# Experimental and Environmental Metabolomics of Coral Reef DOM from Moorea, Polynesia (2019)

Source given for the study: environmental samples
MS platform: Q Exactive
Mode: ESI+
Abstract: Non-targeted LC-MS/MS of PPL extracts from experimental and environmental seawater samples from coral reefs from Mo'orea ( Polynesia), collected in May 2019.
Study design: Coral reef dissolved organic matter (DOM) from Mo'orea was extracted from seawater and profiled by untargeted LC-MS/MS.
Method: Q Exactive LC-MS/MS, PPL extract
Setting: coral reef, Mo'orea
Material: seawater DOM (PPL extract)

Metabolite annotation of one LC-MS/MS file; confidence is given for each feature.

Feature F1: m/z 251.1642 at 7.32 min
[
- 233.154 : 100 C15H21O2+
- 251.166 : 74 C15H23O3+ (precursor)
- 99.044 : 63
- 147.117 : 40 C11H15+
- 215.143 : 39 C15H19O+
- 151.112 : 37
- 173.133 : 37 C13H17+
- 191.143 : 37 C13H19O+
- 133.101 : 36 C10H13+
- 175.112 : 35 C12H15O+
- 107.086 : 33 C8H11+
- 145.101 : 29 C11H13+
- 123.081 : 29 C8H11O+
- 109.065 : 26 C7H9O+
- 105.070 : 26 C8H9+
- 187.148 : 23 C14H19+
- 119.086 : 23 C9H11+
- 121.065 : 22 C8H9O+
- 93.070 : 21 C7H9+
- 157.101 : 20 C12H13+
- 131.086 : 20 C10H11+
- 81.070 : 19 C6H9+
]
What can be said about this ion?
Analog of Damsin (C=C1C(=O)OC2C1CCC(C)C1CCC(=O)C12C); mass difference +2.0157, +H2. Ion C15H23O3+, neutral C15H22O3. The scaffold is a hypothesis.

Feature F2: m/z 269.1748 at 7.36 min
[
- 137.133 : 100 C10H17+
- 159.117 : 100 C12H15+
- 133.101 : 70 C10H13+
- 219.175 : 66
- 107.086 : 60 C8H11+
- 173.133 : 57 C13H17+
- 201.164 : 55
- 147.117 : 54 C11H15+
- 95.086 : 52 C7H11+
- 195.102 : 46 C11H15O3+
- 99.044 : 43 C5H7O2+
- 81.070 : 43 C6H9+
- 233.154 : 42 C15H21O2+
- 199.148 : 42
- 109.065 : 40 C7H9O+
- 145.101 : 40 C11H13+
- 121.101 : 40
- 75.027 : 39
- 109.101 : 35 C8H13+
- 119.086 : 33 C9H11+
- 123.081 : 33 C8H11O+
- 251.146 : 31
]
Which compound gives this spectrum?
Composition C15H25O4+; not identified further. Estimated probability 1.00.

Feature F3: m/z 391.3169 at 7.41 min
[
- 174.149 : 100 C9H20NO2+
- 391.317 : 36 C20H43N2O5+ (precursor)
- 156.138 : 30 C9H18NO+
- 98.096 : 16 C6H12N+
- 200.165 : 15 C11H22NO2+
- 149.023 : 11
- 116.107 : 5 C6H14NO+
- 114.091 : 4 C6H12NO+
- 138.128 : 3
- 81.070 : 2
- 373.307 : 2
- 96.081 : 2
- 218.175 : 1
- 142.122 : 1
- 167.034 : 1
]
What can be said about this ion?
C20H43N2O5+; most likely C20H42N2O5 as [M+H]+. No structure assigned. Estimated probability 0.73.

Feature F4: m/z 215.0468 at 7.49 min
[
- 175.016 : 100 C6H8O4P+
- 187.016 : 98 C7H8O4P+
- 215.048 : 70 C9H12O4P+ (precursor)
- 198.050 : 31
- 117.070 : 19 C9H9+
- 115.054 : 17 C9H7+
- 205.026 : 12
- 95.086 : 11 C7H11+
- 96.089 : 11
- 93.070 : 11 C7H9+
- 98.984 : 10 H4O4P+
- 107.049 : 10 C7H7O+
- 162.136 : 10
- 133.101 : 9
- 95.049 : 7 C6H7O+
- 81.070 : 7 C6H9+
- 107.086 : 6 C8H11+
- 91.054 : 5 C7H7+
- 123.117 : 5
- 197.036 : 5 C9H10O3P+
- 135.081 : 4 C9H11O+
- 109.101 : 4
]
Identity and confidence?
C9H12O4P+; most likely C9H11O4P as [M+H]+. No structure assigned. Estimated probability 0.92.

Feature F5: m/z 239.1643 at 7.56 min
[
- 105.033 : 100 C7H5O+
- 163.075 : 83
- 95.049 : 11 C6H7O+
- 113.060 : 9 C6H9O2+
- 221.154 : 3
- 121.101 : 3
- 193.159 : 2
- 107.085 : 2
- 119.086 : 2
- 203.143 : 1
- 91.054 : 1
- 145.101 : 1
- 109.101 : 1
- 161.133 : 1
]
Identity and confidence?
Composition C14H23O3+; not identified further. Estimated probability 0.96.

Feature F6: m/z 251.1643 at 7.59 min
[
- 251.166 : 100 C15H23O3+ (precursor)
- 233.154 : 80 C15H21O2+
- 173.133 : 36 C13H17+
- 145.101 : 33 C11H13+
- 95.086 : 30 C7H11+
- 123.081 : 30 C8H11O+
- 191.143 : 30 C13H19O+
- 107.086 : 30 C8H11+
- 159.117 : 28 C12H15+
- 215.143 : 28 C15H19O+
- 175.112 : 28 C12H15O+
- 147.117 : 27 C11H15+
- 99.044 : 24 C5H7O2+
- 205.159 : 24 C14H21O+
- 133.101 : 24 C10H13+
- 187.148 : 23 C14H19+
- 119.086 : 22 C9H11+
- 93.070 : 22 C7H9+
- 131.086 : 19 C10H11+
- 121.101 : 19
- 149.096 : 18 C10H13O+
- 109.065 : 18 C7H9O+
]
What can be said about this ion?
Composition C15H23O3+; not identified further. Estimated probability 1.00.

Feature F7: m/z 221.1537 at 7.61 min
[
- 95.049 : 100 C6H7O+
- 221.154 : 28 C14H21O2+ (precursor)
- 203.143 : 21 C14H19O+
- 121.101 : 17
- 161.133 : 14 C12H17+
- 119.086 : 14 C9H11+
- 105.034 : 14 C7H5O+
- 145.101 : 11 C11H13+
- 133.101 : 10 C10H13+
- 163.076 : 10 C10H11O2+
- 175.112 : 9 C12H15O+
- 203.107 : 9
- 105.070 : 9 C8H9+
- 161.096 : 9 C11H13O+
- 159.117 : 9 C12H15+
- 163.112 : 9 C11H15O+
- 185.133 : 9 C14H17+
- 107.086 : 8 C8H11+
- 109.065 : 8 C7H9O+
- 175.148 : 7 C13H19+
- 147.081 : 6 C10H11O+
- 93.070 : 6 C7H9+
]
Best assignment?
Composition C14H21O2+; not identified further. Estimated probability 1.00.

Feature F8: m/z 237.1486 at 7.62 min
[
- 109.065 : 100 C7H9O+
- 237.149 : 36 C14H21O3+ (precursor)
- 165.128 : 29 C11H17O+
- 219.138 : 26 C14H19O2+
- 133.101 : 24 C10H13+
- 121.101 : 21
- 81.070 : 20 C6H9+
- 219.174 : 19
- 177.128 : 19 C12H17O+
- 159.117 : 17 C12H15+
- 191.143 : 17 C13H19O+
- 107.086 : 17 C8H11+
- 95.086 : 15 C7H11+
- 173.133 : 15 C13H17+
- 119.086 : 15 C9H11+
- 147.117 : 14 C11H15+
- 145.101 : 14 C11H13+
- 135.117 : 13 C10H15+
- 93.070 : 13 C7H9+
- 105.070 : 12 C8H9+
- 95.049 : 12 C6H7O+
- 123.117 : 11 C9H15+
]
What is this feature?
Composition C14H21O3+; not identified further. Estimated probability 1.00.
